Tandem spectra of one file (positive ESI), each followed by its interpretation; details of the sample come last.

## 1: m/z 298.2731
[123.118,8] C9H15+; [155.145,8]; [159.142,8]; [190.966,8]; [202.096,8]; [221.221,8]; [239.238,48] C16H31O+; [240.233,13] C15H30NO+; [242.163,10]; [257.249,100] C16H33O2+; [258.258,10]; [275.252,9]; [279.165,10]; [283.237,8]
Result: Ion formula C18H36NO2+; adduct and structure open. Confidence 0.91. Observed at 2.5 min.

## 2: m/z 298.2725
[95.085,16] C7H11+; [97.066,22] C6H9O+; [101.056,13]; [129.108,12]; [177.132,21]; [201.120,15]; [219.206,13]; [238.089,13]; [239.239,59] C16H31O+; [240.244,40]; [241.156,20]; [257.247,100] C16H33O2+; [258.246,18]; [275.251,15]
Result: Ion formula C18H36NO2+; adduct and structure open. Confidence 0.93. Observed at 3.3 min.

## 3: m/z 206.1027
[116.051,10] C5H10NS+; [120.088,4]; [150.041,7] C5H12NS2+; [172.115,27] C9H18NS+; [174.107,5]; [181.115,5]; [188.064,5]; [206.103,100] C9H20NS2+ precursor
Result: Ion C9H20NS2+, likely [M+H]+ of C9H19NS2; structure open. Confidence 0.95. Observed at 3.8 min.
Chance of each structure for C9H19NS2 [M+H]+: dibutyldithiocarbamic acid, CCCCN(CCCC)C(=S)S: 0.33 | bis(2-methylpropyl)carbamodithioic acid, CC(C)CN(CC(C)C)C(=S)S: 0.24 | not listed: 0.43

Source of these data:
Instrument: maXis
Study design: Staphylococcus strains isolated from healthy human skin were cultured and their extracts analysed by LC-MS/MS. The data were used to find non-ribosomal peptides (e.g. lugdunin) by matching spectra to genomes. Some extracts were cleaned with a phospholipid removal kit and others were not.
Sample: run type: blank
Project: Staphylococcus healthy skin isolates
Repository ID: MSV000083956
